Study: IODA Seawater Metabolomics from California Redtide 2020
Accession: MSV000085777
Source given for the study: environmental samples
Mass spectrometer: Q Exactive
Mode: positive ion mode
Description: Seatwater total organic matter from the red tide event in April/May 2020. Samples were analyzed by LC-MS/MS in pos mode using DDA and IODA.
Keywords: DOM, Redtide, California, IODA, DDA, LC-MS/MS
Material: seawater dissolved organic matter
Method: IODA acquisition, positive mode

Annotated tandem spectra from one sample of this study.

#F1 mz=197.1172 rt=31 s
81.0704|9.1 = C6H9+
91.0548|9.7 = C7H7+
93.0705|17.1 = C7H9+
95.0497|12.1 = C6H7O+
95.0860|12.9 = C7H11+
98.0606|9.7
105.0703|12.2 = C8H9+ (C3H8O3 lost)
107.0860|35.0 = C8H11+ (C3H6O3 lost)
109.0651|10.8 = C7H9O+ (C4H8O2 lost)
109.1016|12.9 = C8H13+ (C3H4O3 lost)
119.0859|10.0 = C9H11+ (C2H6O3 lost)
128.0193|42.1
133.1012|42.5
135.1169|53.1 = C10H15+ (CH2O3 lost)
137.0598|16.0 = C8H9O2+ (C3H8O lost)
137.0961|18.5 = C9H13O+ (C2H4O2 lost)
151.1120|11.0 = C10H15O+ (CH2O2 lost)
161.0960|27.3 = C11H13O+ (2 H2O lost)
169.1335|16.5
179.1066|100.0 = C11H15O2+ (H2O lost)
194.9757|7.5
197.1168|57.9 = C11H17O3+ precursor
Call: Level 3: C11H16O3 | [M+H]+ | Loliolide or isomer | CC1(C)CC(O)CC2(C)OC(=O)C=C12

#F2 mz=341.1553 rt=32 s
84.0450|25.9 = C4H6NO+
85.0290|5.4 = C4H5O2+
96.0449|6.1 = C5H6NO+
97.0288|4.6 = C5H5O2+
98.0606|5.4 = C5H8NO+
114.0550|3.2
126.0551|25.4 = C6H8NO2+
127.0393|3.2
144.0656|15.0 = C6H10NO3+
162.0761|100.0 = C6H12NO4+
180.0866|19.5 = C6H14NO5+
218.9832|3.5
219.9849|9.9
220.9814|11.1
221.9824|10.0
260.9612|3.2
261.9212|4.7
271.9060|6.5
289.9167|6.6
306.1180|4.9 = C12H20NO8+ (H2O + NH3 lost)
322.9362|10.1
335.9638|4.0
Call: Ion C12H25N2O9+, likely [M+H]+ of C12H24N2O9; structure open. Confidence 0.98.

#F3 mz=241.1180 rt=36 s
80.9484|5.8
107.0861|1.2
136.0632|4.3
138.0787|1.1
143.0191|1.6
148.0632|3.2
149.0709|22.2 = C8H9N2O+ (C3H8O3 lost)
150.9853|1.3
151.0866|25.3 = C8H11N2O+ (C3H6O3 lost)
153.0655|1.5
163.0865|44.3 = C9H11N2O+ (C2H6O3 lost)
166.0736|6.1
168.0893|1.5
176.0579|4.5
181.0973|10.3 = C9H13N2O2+ (C2H4O2 lost)
196.0848|1.1
208.0842|29.5 = C10H12N2O3+•
211.1077|10.6 = C10H15N2O3+ (CH2O lost)
223.1077|100.0 = C11H15N2O3+ (H2O lost)
241.1186|7.9 = C11H17N2O4+ precursor
Call: Ion C11H17N2O4+, likely [M+H]+ of C11H16N2O4; structure open. Confidence 1.00.

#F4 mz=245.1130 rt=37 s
137.0708|3.0 = C7H9N2O+
150.0785|1.7
151.0865|1.5 = C8H11N2O+ (C2H6O4 lost)
163.0864|1.1 = C9H11N2O+ (CH6O4 lost)
168.0891|0.8
170.0807|0.9
184.0840|1.6
186.0997|25.8
197.0918|1.7 = C9H13N2O3+ (CH4O2 lost)
199.1074|2.1 = C9H15N2O3+ (CH2O2 lost)
209.0918|5.3 = C10H13N2O3+ (2 H2O lost)
227.1022|1.5 = C10H15N2O4+ (H2O lost)
230.0894|16.2 = C9H14N2O5+•
245.1128|100.0 = C10H17N2O5+ precursor
Call: Ion formula C10H17N2O5+; adduct and structure open. Class: Carboxylic acids and derivatives. Confidence 1.00.

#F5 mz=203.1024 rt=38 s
81.0705|4.2 = C6H9+
82.0143|3.1
83.0498|3.2
84.0450|6.7 = C4H6NO+
84.0813|18.3 = C5H10N+
86.0607|5.3 = C4H8NO+
86.0970|100.0 = C5H12N+
93.0702|3.1
95.0860|6.9 = C7H11+
99.0445|14.0 = C5H7O2+
100.0247|13.7
104.0531|3.0
116.0709|14.4 = C5H10NO2+ (C3H5NO2 lost)
120.0811|6.0
129.1024|10.5 = C6H13N2O+ (C2H2O3 lost)
130.0865|5.6 = C6H12NO2+ (C2H3NO2 lost)
132.0657|5.0 = C5H10NO3+ (C3H5NO lost)
175.1193|8.3
179.9809|12.7
188.0793|3.9
197.9916|7.7
203.1039|25.2 = C8H15N2O4+ precursor
Call: Ion formula C8H15N2O4+; adduct and structure open. Class: Carboxylic acids and derivatives. Confidence 0.96.

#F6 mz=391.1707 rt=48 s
80.9485|19.3
82.9454|4.5
84.0814|1.7
86.0970|2.7 = C5H12N+
149.0234|50.7 = C8H5O3+
163.0872|2.8 = C9H11N2O+
164.9196|2.3
167.0339|4.1 = C8H7O4+
186.1001|1.6
209.0921|4.2 = C10H13N2O3+
213.0866|3.9 = C9H13N2O4+
216.9753|1.6
217.0685|1.8
223.1077|5.9 = C11H15N2O3+
230.0896|2.0
244.1067|3.1
245.1131|35.9 = C10H17N2O5+
259.1289|23.6 = C11H19N2O5+
261.1079|5.7 = C10H17N2O6+
333.1152|6.4
376.1474|2.5
391.1708|100.0 = C16H27N2O9+ precursor
Call: Ion C16H27N2O9+, likely [M+H]+ of C16H26N2O9; structure open. Confidence 0.96.

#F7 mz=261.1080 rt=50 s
108.0447|0.7 = C6H6NO+
126.0551|1.8 = C6H8NO2+
138.0549|0.7 = C7H8NO2+
150.0548|0.6 = C8H8NO2+
152.0579|1.0
153.0658|4.2 = C7H9N2O2+
154.0500|1.0 = C7H8NO3+
154.0735|1.3
166.0497|0.7 = C8H8NO3+ (C2H9NO3 lost)
167.0814|3.7 = C8H11N2O2+ (C2H6O4 lost)
168.0654|0.7 = C8H10NO3+ (C2H7NO3 lost)
170.0447|0.6 = C7H8NO4+ (C3H9NO2 lost)
197.0557|0.7 = C8H9N2O4+ (C2H8O2 lost)
198.0631|1.2
198.0769|0.5
200.0792|0.8
202.0947|13.7
213.0868|4.8 = C9H13N2O4+ (CH4O2 lost)
215.1029|1.4 = C9H15N2O4+ (CH2O2 lost)
225.0871|1.8 = C10H13N2O4+ (2 H2O lost)
246.0845|11.0 = C9H14N2O6+•
261.1080|100.0 = C10H17N2O6+ precursor
Call: Ion C10H17N2O6+, likely [M+H]+ of C10H16N2O6; structure open. Class: Carboxylic acids and derivatives. Confidence 0.99.
Structure candidates for C10H16N2O6 [M+H]+, most likely first: 0.12 COC1=C(N)CC(O)(CO)C(O)C1=NCC(=O)O (in silico); 0.07 COC1=C(N)C(O)C(O)(CO)CC1=NCC(=O)O (in silico); 0.81 other

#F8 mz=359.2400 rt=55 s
84.0450|13.8 = C4H6NO+
84.0814|21.8 = C5H10N+
86.0970|62.6 = C5H12N+
112.0872|11.7 = C5H10N3+
116.0709|5.8 = C5H10NO2+
129.1024|27.1 = C6H13N2O+
130.0500|39.2 = C5H8NO3+
147.0764|57.8 = C5H11N2O3+
157.1085|9.7 = C6H13N4O+
175.1189|9.6 = C6H15N4O2+
183.1491|7.9 = C10H19N2O+
185.1647|24.8 = C10H21N2O+
213.1595|5.8 = C11H21N2O2+
225.1710|19.6 = C11H21N4O+
227.1391|5.9 = C11H19N2O3+
246.1553|6.3 = C9H20N5O3+
271.1299|6.9
271.1752|6.8
287.1042|6.2
288.2022|10.9
342.2124|12.4
359.2405|100.0 = C15H31N6O4+ precursor
Call: Ion C15H31N6O4+, likely [M+H]+ of C15H30N6O4; structure open. Confidence 0.92.

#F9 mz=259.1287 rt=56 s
84.0449|0.8
84.0813|1.1 = C5H10N+
86.0969|3.2 = C5H12N+
127.0503|1.1 = C5H7N2O2+
129.1023|0.9
137.0707|0.7
151.0865|1.4 = C8H11N2O+
163.0865|1.3 = C9H11N2O+ (C2H8O4 lost)
170.0811|1.6 = C8H12NO3+ (C3H7NO2 lost)
183.0764|0.8
184.0841|14.1 = C8H12N2O3+•
185.0920|3.2 = C8H13N2O3+ (C3H6O2 lost)
199.1076|1.1 = C9H15N2O3+ (C2H4O2 lost)
208.0842|1.1
211.1075|1.3 = C10H15N2O3+ (CH4O2 lost)
212.0789|3.6 = C9H12N2O4+•
213.0868|8.4 = C9H13N2O4+ (C2H6O lost)
214.0945|0.8
223.1075|5.2 = C11H15N2O3+ (2 H2O lost)
241.1180|1.2 = C11H17N2O4+ (H2O lost)
244.1052|25.7 = C10H16N2O5+•
259.1286|100.0 = C11H19N2O5+ precursor
Call: Ion C11H19N2O5+, likely [M+H]+ of C11H18N2O5; structure open. Confidence 0.99.
Structure candidates for C11H18N2O5 [M+H]+, most likely first: 0.29 aplysiapalythine C, CN=C1CC(O)(CO)CC(NCC(=O)O)=C1OC; 0.06 COC1=C(NC=C(O)CO)CC(O)(CO)CC1=N (in silico); 0.65 other

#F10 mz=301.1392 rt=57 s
138.0549|0.9 = C7H8NO2+
140.0705|1.4
152.0703|0.9
163.0499|1.1
165.0658|3.3
166.0498|0.7
167.0813|1.0
168.0654|0.6
193.0971|1.7 = C10H13N2O2+
194.1048|1.5
198.0778|0.8
209.0555|3.2
213.0867|17.1 = C9H13N2O4+ (C4H8O2 lost)
216.0864|0.7
237.0869|1.6
238.0946|1.2
239.0659|0.7
242.1258|6.1 = C11H18N2O4+•
253.1181|2.5
257.0765|13.5 = C10H13N2O6+ (C3H8 lost)
286.1157|9.9 = C12H18N2O6+•
301.1391|100.0 = C13H21N2O6+ precursor
Call: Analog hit: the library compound | CCC=NC1=C(OC)C(=NCC(=O)O)CC(O)(CO)C1 | [M+H]+ | delta +15.9949 | +O. Ion C13H21N2O6+, neutral C13H20N2O6. The link is tentative.

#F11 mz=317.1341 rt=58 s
84.0449|1.3
84.0813|3.7
86.0969|6.5 = C5H12N+
129.1023|4.9 = C6H13N2O+
130.0500|2.3
133.0607|2.1
143.1178|2.4
147.0763|3.2
157.1335|2.9
186.0999|10.3
197.0921|1.4
209.0919|3.4
211.0711|2.0
215.1026|2.0
230.0896|9.8
245.1130|100.0 = C10H17N2O5+ (C3H4O2 lost)
258.1207|1.7
259.0923|2.8
269.1130|1.4
285.1444|1.8
302.1107|3.3
317.1337|41.0 = C13H21N2O7+ precursor
Call: Ion C13H21N2O7+, likely [M+H]+ of C13H20N2O7; structure open. Class: Carboxylic acids and derivatives. Confidence 0.96.

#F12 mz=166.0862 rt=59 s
84.0814|5.4 = C5H10N+ (C4H2O2 lost)
86.0970|3.2
93.0703|1.1
103.0545|4.6 = C8H7+ (CH5NO2 lost)
106.0651|1.4
107.0494|1.9
107.0733|4.8
120.0810|100.0 = C8H10N+ (CH2O2 lost)
121.0649|4.1 = C8H9O+ (CH3NO lost)
129.1023|2.3
131.0492|3.0
138.0912|1.1
148.0756|2.9
149.0592|1.0
166.0858|75.1 = C9H12NO2+ precursor
Call: Ion formula C9H12NO2+; adduct and structure open. Class: Carboxylic acids and derivatives. Confidence 1.00.

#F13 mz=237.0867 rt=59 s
84.0813|2.2
86.0970|3.6
120.0810|10.7 = C8H10N+
129.1024|2.7
146.0601|100.0 = C9H8NO+ (C2H5NO3 lost)
160.0758|1.2
164.0705|4.0
189.1026|1.0
219.0784|1.3
219.1134|2.7
237.0874|5.3 = C11H13N2O4+ precursor
Call: Ion formula C11H13N2O4+; adduct and structure open. Confidence 0.97.

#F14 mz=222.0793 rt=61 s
75.0269|2.1
82.0657|7.1 = C5H8N+
84.0813|1.0
86.0970|1.9
87.0269|3.2
102.0554|19.4 = C4H8NO2+
104.0532|2.9
113.0599|1.1
120.0809|1.7
126.0551|1.0
128.0707|46.1 = C6H10NO2+ (C2H6O2S lost)
130.0686|9.9 = C6H12NS+ (C2H4O4 lost)
131.0687|1.5
133.0318|30.2 = C5H9O2S+ (C3H7NO2 lost)
138.0548|1.0
158.0801|1.9
159.0638|1.8
176.0740|100.0 = C7H14NO2S+ (CH2O2 lost)
204.0843|1.6
204.1018|2.0
222.0790|10.7 = C8H16NO4S+ precursor
Call: Ion C8H16NO4S+, likely [M+H]+ of C8H15NO4S; structure open. Class: Carboxylic acids and derivatives. Confidence 0.98.
Structure candidates for C8H15NO4S [M+H]+, most likely first: 0.49 2-(1-carboxyethylamino)-4-methylsulfanylbutanoic acid, CSCCC(NC(C)C(=O)O)C(=O)O; 0.51 other

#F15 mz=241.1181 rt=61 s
84.0814|2.2
107.0860|1.7
115.0215|1.7
116.0249|2.8
120.0810|3.2
126.0221|2.6
129.1025|1.9
136.0631|4.6
136.0756|2.1
148.0632|3.1
149.0709|20.7 = C8H9N2O+ (C3H8O3 lost)
151.0391|3.3
151.0866|24.2 = C8H11N2O+ (C3H6O3 lost)
163.0865|43.7 = C9H11N2O+ (C2H6O3 lost)
166.0738|5.9
176.0580|4.6
179.0700|3.1
181.0973|11.0 = C9H13N2O2+ (C2H4O2 lost)
208.0842|26.3 = C10H12N2O3+•
211.1077|10.3 = C10H15N2O3+ (CH2O lost)
223.1077|100.0 = C11H15N2O3+ (H2O lost)
241.1184|12.1 = C11H17N2O4+ precursor
Call: Ion C11H17N2O4+, likely [M+H]+ of C11H16N2O4; structure open. Class: Benzene and substituted derivatives. Confidence 0.99.

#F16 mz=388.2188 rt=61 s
83.0610|18.7 = C4H7N2+
84.0450|45.7 = C4H6NO+
84.0814|18.0 = C5H10N+
86.0970|58.7 = C5H12N+
101.0713|19.3 = C4H9N2O+
102.0553|8.7 = C4H8NO2+
129.0659|17.9 = C5H9N2O2+
129.1024|27.8 = C6H13N2O+
130.0500|64.3 = C5H8NO3+
131.1180|6.7 = C6H15N2O+
141.0659|8.1 = C6H9N2O2+
143.1178|6.3 = C7H15N2O+
147.0764|100.0 = C5H11N2O3+
196.1444|64.2 = C10H18N3O+
197.1284|48.2 = C10H17N2O2+
200.1032|7.5 = C8H14N3O3+
214.1549|27.1 = C10H20N3O2+
224.1393|30.7 = C11H18N3O2+
225.1234|9.6 = C11H17N2O3+
242.1499|20.6 = C11H20N3O3+
260.1602|6.7 = C11H22N3O4+
370.2085|28.3 = C16H28N5O5+ (H2O lost)
Call: Ion C16H30N5O6+, likely [M+H]+ of C16H29N5O6; structure open. Class: Polypeptides. Confidence 1.00.
Structure candidates for C16H29N5O6 [M+H]+, most likely first: 0.43 Gln-Leu-Gln, CC(C)CC(NC(=O)C(N)CCC(N)=O)C(=O)NC(CCC(N)=O)C(=O)O; 0.06 Gln-Ile-Gln, CCC(C)C(NC(=O)C(N)CCC(N)=O)C(=O)NC(CCC(N)=O)C(=O)O; 0.51 other

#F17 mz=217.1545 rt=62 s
81.0341|22.8 = C5H5O+
81.0705|9.8 = C6H9+
84.0449|9.7 = C4H6NO+
84.0813|75.9 = C5H10N+
86.0970|86.6 = C5H12N+
93.0704|10.6 = C7H9+
95.0496|10.4 = C6H7O+
95.0860|18.3 = C7H11+
97.0654|9.7 = C6H9O+
100.1124|8.9 = C6H14N+
107.0858|13.9 = C8H11+
109.1015|29.6 = C8H13+
114.0552|10.6 = C5H8NO2+
116.0709|9.4 = C5H10NO2+
118.0865|76.1 = C5H12NO2+ (C5H9NO lost)
129.1024|28.3 = C6H13N2O+ (C4H8O2 lost)
130.0863|12.2 = C6H12NO2+ (C4H9NO lost)
137.0961|22.0 = C9H13O+ (CH8N2O2 lost)
146.1176|20.0 = C7H16NO2+ (C3H5NO lost)
154.1227|31.4 = C9H16NO+ (CH5NO2 lost)
171.1491|45.8 = C9H19N2O+ (CH2O2 lost)
217.1526|100.0 = C10H21N2O3+ precursor
Call: Ion C10H21N2O3+, likely [M+H]+ of C10H20N2O3; structure open. Class: Carboxylic acids and derivatives. Confidence 0.96.

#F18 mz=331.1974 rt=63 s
84.0450|23.5 = C4H6NO+
84.0814|48.5 = C5H10N+
86.0970|85.1 = C5H12N+
90.0555|7.1 = C3H8NO2+
101.0714|8.1 = C4H9N2O+
115.0868|10.6 = C5H11N2O+
129.1024|83.1 = C6H13N2O+
130.0500|76.2 = C5H8NO3+
143.0814|10.8 = C6H11N2O2+
143.1180|28.7 = C7H15N2O+
147.0765|100.0 = C5H11N2O3+
157.1337|40.9 = C8H17N2O+
161.0921|15.6 = C6H13N2O3+
171.1128|17.3 = C8H15N2O2+
185.1285|11.8 = C9H17N2O2+
189.1234|12.4 = C8H17N2O3+
197.1285|11.0 = C10H17N2O2+
200.1394|6.5 = C9H18N3O2+
225.0872|7.1
242.1499|9.1 = C11H20N3O3+ (C3H7NO2 lost)
273.1074|8.8
316.1268|6.7
Call: Ion C14H27N4O5+, likely [M+H]+ of C14H26N4O5; structure open. Confidence 0.99.

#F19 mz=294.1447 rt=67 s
84.0450|9.8 = C4H6NO+
84.0814|100.0 = C5H10N+
86.0970|5.1 = C5H12N+
101.0714|3.0 = C4H9N2O+
101.1077|4.6 = C5H13N2+
103.0545|2.1
120.0810|95.9 = C8H10N+
127.0326|1.9
128.0405|6.0
129.1024|29.9 = C6H13N2O+
130.0500|42.1 = C5H8NO3+
130.0863|4.9 = C6H12NO2+
131.0497|2.5 = C9H7O+
147.0765|58.3 = C5H11N2O3+
147.1128|9.8 = C6H15N2O2+
165.1022|4.8 = C9H13N2O+
221.1171|3.1
249.1239|1.5 = C13H17N2O3+ (CH3NO lost)
260.0921|2.0
277.1183|8.0 = C14H17N2O4+ (NH3 lost)
277.1544|9.6
294.1421|14.2 = C14H20N3O4+ precursor
Call: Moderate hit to Phe-Gln, c1(CC(N)C(=O)NC(CCC(N)=O)C(=O)O)ccccc1; C14H19N3O4 as [M+H]+. The formula is firmer than the structure. Class: Organic acids and derivatives > Carboxylic acids and derivatives.

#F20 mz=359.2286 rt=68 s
84.0450|19.3 = C4H6NO+
84.0814|22.8 = C5H10N+
86.0970|83.3 = C5H12N+
101.0714|6.9 = C4H9N2O+
112.0872|7.3 = C5H10N3+
116.0709|4.8 = C5H10NO2+
129.1024|29.4 = C6H13N2O+
130.0500|67.8 = C5H8NO3+
147.0765|100.0 = C5H11N2O3+
157.1089|4.5 = C6H13N4O+
171.1491|5.2 = C9H19N2O+
183.1247|4.8 = C8H15N4O+
185.1649|44.8 = C10H21N2O+
199.1806|6.9 = C11H23N2O+
213.1597|12.2 = C11H21N2O2+
225.1719|5.9 = C11H21N4O+
227.1392|12.9 = C11H19N2O3+
246.1540|12.3
271.1295|11.3 = C12H19N2O5+ (C4H12N2 lost)
288.2022|5.9
300.1658|4.8
342.2138|7.6
Call: Ion C16H31N4O5+, likely [M+H]+ of C16H30N4O5; structure open. Class: Polypeptides. Confidence 0.97.
